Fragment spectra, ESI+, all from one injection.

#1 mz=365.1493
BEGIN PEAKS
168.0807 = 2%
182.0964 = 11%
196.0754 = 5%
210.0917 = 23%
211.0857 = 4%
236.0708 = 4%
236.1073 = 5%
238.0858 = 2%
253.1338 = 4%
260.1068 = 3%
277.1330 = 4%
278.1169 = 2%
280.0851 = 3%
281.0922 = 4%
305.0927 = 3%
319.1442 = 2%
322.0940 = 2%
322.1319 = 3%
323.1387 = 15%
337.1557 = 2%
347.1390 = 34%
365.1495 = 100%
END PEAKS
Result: The ion is C21H21N2O4+. RT = 10.6 min.
Assigned peaks: 365.1495 C21H21N2O4+ (precursor); 347.1390 C21H19N2O3+; 337.1557 C20H21N2O3+; 323.1387 C19H19N2O3+; 319.1442 C20H19N2O2+; 305.0927 C18H13N2O3+; 281.0922 C16H13N2O3+; 260.1068 C18H14NO+; 253.1338 C16H17N2O+; 238.0858 C15H12NO2+; 236.1073 C16H14NO+; 236.0708 C15H10NO2+; 210.0917 C14H12NO+; 196.0754 C13H10NO+; 182.0964 C13H12N+; 168.0807 C12H10N+

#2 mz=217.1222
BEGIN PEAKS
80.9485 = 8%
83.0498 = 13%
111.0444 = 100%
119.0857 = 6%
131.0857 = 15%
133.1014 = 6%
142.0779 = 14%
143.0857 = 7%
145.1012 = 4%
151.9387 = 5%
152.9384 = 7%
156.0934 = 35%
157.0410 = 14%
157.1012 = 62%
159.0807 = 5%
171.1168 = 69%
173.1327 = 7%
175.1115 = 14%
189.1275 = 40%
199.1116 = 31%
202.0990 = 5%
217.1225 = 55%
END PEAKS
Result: The ion is C14H17O2+. RT = 10.8 min.
Assigned peaks: 217.1225 C14H17O2+ (precursor); 199.1116 C14H15O+; 189.1275 C13H17O+; 175.1115 C12H15O+; 173.1327 C13H17+; 171.1168 C13H15+; 159.0807 C11H11O+; 157.1012 C12H13+; 156.0934 C12H12+•; 145.1012 C11H13+; 143.0857 C11H11+; 142.0779 C11H10+•; 133.1014 C10H13+; 131.0857 C10H11+; 119.0857 C9H11+; 111.0444 C6H7O2+; 83.0498 C5H7O+

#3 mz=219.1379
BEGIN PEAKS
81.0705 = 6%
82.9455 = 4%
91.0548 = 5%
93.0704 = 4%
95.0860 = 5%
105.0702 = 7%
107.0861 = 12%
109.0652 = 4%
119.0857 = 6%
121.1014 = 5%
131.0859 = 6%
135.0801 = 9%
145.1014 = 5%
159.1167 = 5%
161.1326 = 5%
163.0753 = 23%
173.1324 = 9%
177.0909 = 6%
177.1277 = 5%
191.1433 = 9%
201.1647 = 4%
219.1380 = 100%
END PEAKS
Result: The ion is C14H19O2+. RT = 10.9 min.
Assigned peaks: 219.1380 C14H19O2+ (precursor); 191.1433 C13H19O+; 177.1277 C12H17O+; 177.0909 C11H13O2+; 173.1324 C13H17+; 163.0753 C10H11O2+; 161.1326 C12H17+; 159.1167 C12H15+; 145.1014 C11H13+; 135.0801 C9H11O+; 131.0859 C10H11+; 121.1014 C9H13+; 119.0857 C9H11+; 109.0652 C7H9O+; 107.0861 C8H11+; 105.0702 C8H9+; 95.0860 C7H11+; 93.0704 C7H9+; 91.0548 C7H7+; 81.0705 C6H9+

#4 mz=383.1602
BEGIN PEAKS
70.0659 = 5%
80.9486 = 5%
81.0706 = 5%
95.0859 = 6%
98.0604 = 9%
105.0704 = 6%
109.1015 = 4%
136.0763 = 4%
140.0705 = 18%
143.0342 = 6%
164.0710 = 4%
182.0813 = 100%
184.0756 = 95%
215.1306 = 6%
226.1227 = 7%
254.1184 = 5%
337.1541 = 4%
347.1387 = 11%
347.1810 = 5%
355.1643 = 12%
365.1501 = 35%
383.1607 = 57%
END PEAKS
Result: C21H23N2O5+ fits the precursor and fragments; [M+H]+ of C21H22N2O5. Structure not assigned. RT = 11.0 min.
Assigned peaks: 383.1607 C21H23N2O5+ (precursor); 365.1501 C21H21N2O4+; 254.1184 C16H16NO2+; 226.1227 C15H16NO+; 184.0756 C12H10NO+; 182.0813 C9H12NO3+; 164.0710 C9H10NO2+; 143.0342 C6H7O4+; 140.0705 C7H10NO2+; 136.0763 C8H10NO+; 109.1015 C8H13+; 105.0704 C8H9+; 98.0604 C5H8NO+; 95.0859 C7H11+; 81.0706 C6H9+; 70.0659 C4H8N+

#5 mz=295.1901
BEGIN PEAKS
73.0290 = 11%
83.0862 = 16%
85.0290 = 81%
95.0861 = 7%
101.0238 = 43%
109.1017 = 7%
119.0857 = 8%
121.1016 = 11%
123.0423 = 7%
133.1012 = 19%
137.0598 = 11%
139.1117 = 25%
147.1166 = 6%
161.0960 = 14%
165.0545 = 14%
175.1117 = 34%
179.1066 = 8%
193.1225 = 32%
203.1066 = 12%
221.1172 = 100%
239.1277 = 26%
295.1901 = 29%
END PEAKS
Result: Ion C17H27O4+, likely [M+H]+ of C17H26O4; structure open. RT = 11.2 min.
Assigned peaks: 295.1901 C17H27O4+ (precursor); 239.1277 C13H19O4+; 221.1172 C13H17O3+; 193.1225 C12H17O2+; 179.1066 C11H15O2+; 175.1117 C12H15O+; 165.0545 C9H9O3+; 161.0960 C11H13O+; 147.1166 C11H15+; 139.1117 C9H15O+; 137.0598 C8H9O2+; 133.1012 C10H13+; 121.1016 C9H13+; 119.0857 C9H11+; 109.1017 C8H13+; 101.0238 C4H5O3+; 95.0861 C7H11+; 85.0290 C4H5O2+; 83.0862 C6H11+; 73.0290 C3H5O2+

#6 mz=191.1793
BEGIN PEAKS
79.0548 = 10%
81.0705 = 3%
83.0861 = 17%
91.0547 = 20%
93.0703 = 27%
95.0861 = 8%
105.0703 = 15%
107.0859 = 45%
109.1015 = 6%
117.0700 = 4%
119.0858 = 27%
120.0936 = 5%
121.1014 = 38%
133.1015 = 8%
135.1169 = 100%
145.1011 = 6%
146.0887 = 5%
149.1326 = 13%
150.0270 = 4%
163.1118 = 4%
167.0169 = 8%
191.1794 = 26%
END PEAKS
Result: The ion is C14H23+. RT = 11.2 min.
Assigned peaks: 191.1794 C14H23+ (precursor); 149.1326 C11H17+; 135.1169 C10H15+; 133.1015 C10H13+; 121.1014 C9H13+; 119.0858 C9H11+; 109.1015 C8H13+; 107.0859 C8H11+; 105.0703 C8H9+; 95.0861 C7H11+; 93.0703 C7H9+; 91.0547 C7H7+; 83.0861 C6H11+; 79.0548 C6H7+

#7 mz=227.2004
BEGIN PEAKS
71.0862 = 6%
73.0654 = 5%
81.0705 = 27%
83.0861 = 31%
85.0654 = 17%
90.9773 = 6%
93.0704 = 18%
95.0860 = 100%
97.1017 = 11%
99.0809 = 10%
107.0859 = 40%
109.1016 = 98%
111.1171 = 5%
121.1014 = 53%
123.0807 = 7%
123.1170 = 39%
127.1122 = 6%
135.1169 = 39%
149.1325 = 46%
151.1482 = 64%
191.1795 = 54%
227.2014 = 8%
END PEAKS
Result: The ion is C14H27O2+. RT = 11.4 min.
Assigned peaks: 227.2014 C14H27O2+ (precursor); 191.1795 C14H23+; 151.1482 C11H19+; 149.1325 C11H17+; 127.1122 C8H15O+; 123.1170 C9H15+; 123.0807 C8H11O+; 121.1014 C9H13+; 111.1171 C8H15+; 109.1016 C8H13+; 107.0859 C8H11+; 99.0809 C6H11O+; 97.1017 C7H13+; 95.0860 C7H11+; 93.0704 C7H9+; 85.0654 C5H9O+; 83.0861 C6H11+; 81.0705 C6H9+; 73.0654 C4H9O+; 71.0862 C5H11+

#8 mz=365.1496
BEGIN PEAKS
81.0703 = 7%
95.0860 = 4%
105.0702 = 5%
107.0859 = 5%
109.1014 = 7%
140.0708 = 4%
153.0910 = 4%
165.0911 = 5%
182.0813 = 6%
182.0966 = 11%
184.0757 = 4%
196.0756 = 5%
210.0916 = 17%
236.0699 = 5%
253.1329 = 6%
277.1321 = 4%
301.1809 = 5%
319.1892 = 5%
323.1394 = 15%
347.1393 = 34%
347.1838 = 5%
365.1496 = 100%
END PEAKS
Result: The ion is C21H21N2O4+. RT = 11.5 min.
Assigned peaks: 365.1496 C21H21N2O4+ (precursor); 347.1393 C21H19N2O3+; 323.1394 C19H19N2O3+; 210.0916 C14H12NO+; 196.0756 C13H10NO+; 184.0757 C12H10NO+; 182.0966 C13H12N+; 182.0813 C9H12NO3+; 165.0911 C10H13O2+; 153.0910 C9H13O2+; 140.0708 C7H10NO2+; 109.1014 C8H13+; 107.0859 C8H11+; 105.0702 C8H9+; 95.0860 C7H11+; 81.0703 C6H9+

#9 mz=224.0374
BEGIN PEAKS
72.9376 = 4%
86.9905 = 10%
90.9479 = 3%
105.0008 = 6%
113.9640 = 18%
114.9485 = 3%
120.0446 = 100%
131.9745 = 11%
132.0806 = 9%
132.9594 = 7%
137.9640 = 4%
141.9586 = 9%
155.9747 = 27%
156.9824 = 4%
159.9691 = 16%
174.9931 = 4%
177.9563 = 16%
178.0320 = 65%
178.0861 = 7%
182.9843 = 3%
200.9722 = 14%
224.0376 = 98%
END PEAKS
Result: [M+H]+ of C10H9NO3S: Dihydroaeruginoic acid, O=C(O)C1CSC(c2ccccc2O)=N1. RT = 11.7 min.
Candidates for C10H9NO3S [M+H]+, with the chance of each: Dihydroaeruginoic acid, O=C(O)C1CSC(c2ccccc2O)=N1 0.90; other 0.10
Assigned peaks: 224.0376 C10H10NO3S+ (precursor); 178.0320 C9H8NOS+; 132.0806 C9H10N+; 131.9745 C3H2NO3S+; 120.0446 C7H6NO+; 113.9640 C3NO2S+; 105.0008 C3H5O2S+; 86.9905 C3H3OS+

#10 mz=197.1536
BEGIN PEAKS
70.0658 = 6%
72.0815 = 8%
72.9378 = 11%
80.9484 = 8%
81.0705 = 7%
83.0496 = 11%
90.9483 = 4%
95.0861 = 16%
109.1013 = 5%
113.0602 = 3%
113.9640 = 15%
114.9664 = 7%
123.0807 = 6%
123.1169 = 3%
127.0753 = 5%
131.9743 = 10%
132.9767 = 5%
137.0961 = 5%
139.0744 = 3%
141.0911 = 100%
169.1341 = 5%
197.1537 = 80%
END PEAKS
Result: Ion C12H21O2+, likely [M+H]+ of C12H20O2; structure open. RT = 11.7 min.
Assigned peaks: 197.1537 C12H21O2+ (precursor); 141.0911 C8H13O2+; 137.0961 C9H13O+; 127.0753 C7H11O2+; 123.0807 C8H11O+; 109.1013 C8H13+; 95.0861 C7H11+; 83.0496 C5H7O+; 81.0705 C6H9+

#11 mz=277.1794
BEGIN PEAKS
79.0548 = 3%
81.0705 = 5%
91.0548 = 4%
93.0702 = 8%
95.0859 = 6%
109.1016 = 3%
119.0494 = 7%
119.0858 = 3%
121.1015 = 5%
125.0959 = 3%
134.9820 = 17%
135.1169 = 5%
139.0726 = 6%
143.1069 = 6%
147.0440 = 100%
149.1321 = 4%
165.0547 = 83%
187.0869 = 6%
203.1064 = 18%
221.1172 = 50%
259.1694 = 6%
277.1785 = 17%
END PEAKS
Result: The ion is C17H25O3+. RT = 11.8 min.
Assigned peaks: 277.1785 C17H25O3+ (precursor); 259.1694 C17H23O2+; 221.1172 C13H17O3+; 203.1064 C13H15O2+; 165.0547 C9H9O3+; 149.1321 C11H17+; 147.0440 C9H7O2+; 143.1069 C8H15O2+; 135.1169 C10H15+; 121.1015 C9H13+; 119.0494 C8H7O+; 95.0859 C7H11+; 93.0702 C7H9+; 91.0548 C7H7+; 81.0705 C6H9+

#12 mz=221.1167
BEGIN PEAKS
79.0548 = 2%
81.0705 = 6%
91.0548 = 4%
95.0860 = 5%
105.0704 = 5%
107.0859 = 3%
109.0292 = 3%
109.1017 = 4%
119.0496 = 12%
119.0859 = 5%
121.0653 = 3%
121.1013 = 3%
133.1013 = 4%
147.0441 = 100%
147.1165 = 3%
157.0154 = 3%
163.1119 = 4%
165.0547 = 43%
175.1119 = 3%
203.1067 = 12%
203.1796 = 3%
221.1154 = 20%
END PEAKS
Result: The ion is C13H17O3+. RT = 11.8 min.
Assigned peaks: 221.1154 C13H17O3+ (precursor); 203.1067 C13H15O2+; 165.0547 C9H9O3+; 147.0441 C9H7O2+; 133.1013 C10H13+; 119.0859 C9H11+; 119.0496 C8H7O+; 109.1017 C8H13+; 105.0704 C8H9+; 95.0860 C7H11+; 91.0548 C7H7+; 81.0705 C6H9+

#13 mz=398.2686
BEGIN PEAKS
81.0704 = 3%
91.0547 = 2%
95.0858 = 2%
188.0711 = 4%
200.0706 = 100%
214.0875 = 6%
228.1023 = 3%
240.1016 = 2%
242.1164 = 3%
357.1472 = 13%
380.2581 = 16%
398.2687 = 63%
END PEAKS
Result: Ion C25H36NO3+, likely [M+H]+ of C25H35NO3; structure open. RT = 12.0 min.
Assigned peaks: 398.2687 C25H36NO3+ (precursor); 380.2581 C25H34NO2+; 214.0875 C13H12NO2+; 200.0706 C12H10NO2+

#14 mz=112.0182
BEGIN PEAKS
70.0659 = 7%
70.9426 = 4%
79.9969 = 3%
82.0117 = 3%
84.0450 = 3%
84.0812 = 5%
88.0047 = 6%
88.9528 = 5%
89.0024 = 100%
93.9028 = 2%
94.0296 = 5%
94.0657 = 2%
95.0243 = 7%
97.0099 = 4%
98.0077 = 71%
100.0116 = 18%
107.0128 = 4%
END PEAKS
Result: No confident match or formula. RT = 12.0 min

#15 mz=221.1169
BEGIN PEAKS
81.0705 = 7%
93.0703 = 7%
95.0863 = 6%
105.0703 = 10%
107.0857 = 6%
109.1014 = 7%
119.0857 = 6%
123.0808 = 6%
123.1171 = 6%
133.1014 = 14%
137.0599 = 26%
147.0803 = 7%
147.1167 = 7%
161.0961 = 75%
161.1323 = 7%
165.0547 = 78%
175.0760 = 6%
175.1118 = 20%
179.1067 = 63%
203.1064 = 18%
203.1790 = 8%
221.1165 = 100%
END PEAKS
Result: Ion C13H17O3+, likely [M+H]+ of C13H16O3; structure open. RT = 12.2 min.
Candidates for C13H16O3 [M+H]+, with the chance of each: CC(=O)C=CC12OC1(C)C=CC(=O)C2(C)C 0.29; 7-tert-butyl-1-oxaspiro[4.5]deca-6,9-diene-2,8-dione, CC(C)(C)C1=CC2(C=CC1=O)CCC(=O)O2 0.05; other 0.66
Assigned peaks: 221.1165 C13H17O3+ (precursor); 203.1064 C13H15O2+; 179.1067 C11H15O2+; 175.1118 C12H15O+; 175.0760 C11H11O2+; 165.0547 C9H9O3+; 161.0961 C11H13O+; 147.1167 C11H15+; 147.0803 C10H11O+; 137.0599 C8H9O2+; 133.1014 C10H13+; 123.1171 C9H15+; 123.0808 C8H11O+; 119.0857 C9H11+; 109.1014 C8H13+; 107.0857 C8H11+; 105.0703 C8H9+; 95.0863 C7H11+; 93.0703 C7H9+; 81.0705 C6H9+

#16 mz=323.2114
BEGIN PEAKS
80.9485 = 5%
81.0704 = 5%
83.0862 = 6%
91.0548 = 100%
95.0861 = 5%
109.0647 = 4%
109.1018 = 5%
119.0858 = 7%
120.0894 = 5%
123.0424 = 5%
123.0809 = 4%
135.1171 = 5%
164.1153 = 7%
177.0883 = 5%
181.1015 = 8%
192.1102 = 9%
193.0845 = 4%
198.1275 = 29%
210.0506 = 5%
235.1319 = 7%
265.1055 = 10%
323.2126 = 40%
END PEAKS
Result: Ion C21H27N2O+, likely [M+H]+ of C21H26N2O; structure open. RT = 12.3 min.
Candidates for C21H26N2O [M+H]+, with the chance of each: 3-Cyclohexyl-1,1-dibenzylurea, O=C(NC1CCCCC1)N(Cc1ccccc1)Cc1ccccc1 0.19; other 0.81
Assigned peaks: 323.2126 C21H27N2O+ (precursor); 198.1275 C14H16N+; 181.1015 C14H13+; 135.1171 C10H15+; 123.0809 C8H11O+; 119.0858 C9H11+; 109.1018 C8H13+; 109.0647 C7H9O+; 95.0861 C7H11+; 91.0548 C7H7+; 83.0862 C6H11+; 81.0704 C6H9+

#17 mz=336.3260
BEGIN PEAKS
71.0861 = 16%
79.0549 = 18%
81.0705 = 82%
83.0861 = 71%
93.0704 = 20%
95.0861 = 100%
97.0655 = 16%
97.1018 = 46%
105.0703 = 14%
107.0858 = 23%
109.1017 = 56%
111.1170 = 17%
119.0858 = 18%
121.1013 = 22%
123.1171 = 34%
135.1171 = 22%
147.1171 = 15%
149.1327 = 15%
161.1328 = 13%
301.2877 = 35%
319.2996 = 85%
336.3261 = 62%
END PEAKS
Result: Ion C22H42NO+, likely [M+H]+ of C22H41NO; structure open. RT = 12.7 min.
Assigned peaks: 336.3261 C22H42NO+ (precursor); 319.2996 C22H39O+; 161.1328 C12H17+; 149.1327 C11H17+; 147.1171 C11H15+; 135.1171 C10H15+; 123.1171 C9H15+; 121.1013 C9H13+; 119.0858 C9H11+; 111.1170 C8H15+; 109.1017 C8H13+; 107.0858 C8H11+; 105.0703 C8H9+; 97.1018 C7H13+; 97.0655 C6H9O+; 95.0861 C7H11+; 93.0704 C7H9+; 83.0861 C6H11+; 81.0705 C6H9+; 79.0549 C6H7+; 71.0861 C5H11+

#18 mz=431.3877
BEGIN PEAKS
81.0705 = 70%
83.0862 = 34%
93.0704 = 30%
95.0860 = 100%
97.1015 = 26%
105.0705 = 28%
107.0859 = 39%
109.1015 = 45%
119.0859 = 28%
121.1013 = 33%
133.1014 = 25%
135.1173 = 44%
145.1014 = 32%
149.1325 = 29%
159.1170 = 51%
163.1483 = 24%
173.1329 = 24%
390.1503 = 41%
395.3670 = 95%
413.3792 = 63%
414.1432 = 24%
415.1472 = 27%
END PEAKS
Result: Ion C29H51O2+, likely [M+H]+ of C29H50O2; structure open. RT = 12.8 min.
Candidates for C29H50O2 [M+H]+, with the chance of each: Stigmast-4-ene-3,6-diol, CCC(CCC(C)C1CCC2C3CC(O)C4=CC(O)CCC4(C)C3CCC12C)C(C)C 0.19; CCC(CCC(C)C1CCC2C3CC4OC45CC(O)CCC5(C)C3CCC12C)C(C)C 0.04; 24-Ethylcholest-14-ene-3,16-diol, CCC(CCC(C)C1C(O)C=C2C3CCC4CC(O)CCC4(C)C3CCC21C)C(C)C 0.04; other 0.73
Assigned peaks: 413.3792 C29H49O+; 395.3670 C29H47+; 173.1329 C13H17+; 163.1483 C12H19+; 159.1170 C12H15+; 149.1325 C11H17+; 145.1014 C11H13+; 135.1173 C10H15+; 133.1014 C10H13+; 121.1013 C9H13+; 119.0859 C9H11+; 109.1015 C8H13+; 107.0859 C8H11+; 105.0705 C8H9+; 97.1015 C7H13+; 95.0860 C7H11+; 93.0704 C7H9+; 83.0862 C6H11+; 81.0705 C6H9+

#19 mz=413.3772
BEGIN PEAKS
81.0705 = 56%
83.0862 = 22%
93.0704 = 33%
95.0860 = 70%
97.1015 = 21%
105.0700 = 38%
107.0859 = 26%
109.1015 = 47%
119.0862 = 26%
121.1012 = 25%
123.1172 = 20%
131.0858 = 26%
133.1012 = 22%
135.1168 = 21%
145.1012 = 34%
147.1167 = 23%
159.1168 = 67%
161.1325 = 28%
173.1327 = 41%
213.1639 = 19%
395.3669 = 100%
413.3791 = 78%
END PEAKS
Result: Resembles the [M+H-H2O]+ spectrum of 7alpha-Hydroxycholesterol (CC(C)CCCC(C)C1CCC2C3C(O)C=C4CC(O)CCC4(C)C3CCC12C, m/z 385.3465); the precursor differs by +C2H4. (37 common, 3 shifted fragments) That gives C29H49O+. Co-elutes with scan 18, which gives this ion as a fragment: possibly formed in the source. RT = 12.8 min.
Assigned peaks: 413.3791 C29H49O+ (precursor); 395.3669 C29H47+; 213.1639 C16H21+; 173.1327 C13H17+; 161.1325 C12H17+; 159.1168 C12H15+; 147.1167 C11H15+; 145.1012 C11H13+; 135.1168 C10H15+; 133.1012 C10H13+; 131.0858 C10H11+; 123.1172 C9H15+; 121.1012 C9H13+; 119.0862 C9H11+; 109.1015 C8H13+; 107.0859 C8H11+; 105.0700 C8H9+; 97.1015 C7H13+; 95.0860 C7H11+; 93.0704 C7H9+; 83.0862 C6H11+; 81.0705 C6H9+

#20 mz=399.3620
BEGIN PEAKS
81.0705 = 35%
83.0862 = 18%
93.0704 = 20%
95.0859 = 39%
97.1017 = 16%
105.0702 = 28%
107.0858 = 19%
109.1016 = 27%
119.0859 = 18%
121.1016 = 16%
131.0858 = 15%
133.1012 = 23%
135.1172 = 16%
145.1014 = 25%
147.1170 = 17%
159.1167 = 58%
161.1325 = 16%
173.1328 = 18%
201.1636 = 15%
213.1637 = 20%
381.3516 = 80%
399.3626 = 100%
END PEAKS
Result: The ion is C28H47O+. RT = 12.9 min.
Assigned peaks: 399.3626 C28H47O+ (precursor); 381.3516 C28H45+; 213.1637 C16H21+; 201.1636 C15H21+; 173.1328 C13H17+; 161.1325 C12H17+; 159.1167 C12H15+; 147.1170 C11H15+; 145.1014 C11H13+; 135.1172 C10H15+; 133.1012 C10H13+; 131.0858 C10H11+; 121.1016 C9H13+; 119.0859 C9H11+; 109.1016 C8H13+; 107.0858 C8H11+; 105.0702 C8H9+; 97.1017 C7H13+; 95.0859 C7H11+; 93.0704 C7H9+; 83.0862 C6H11+; 81.0705 C6H9+

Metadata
Instrument: Q Exactive
Run type: blank
Title: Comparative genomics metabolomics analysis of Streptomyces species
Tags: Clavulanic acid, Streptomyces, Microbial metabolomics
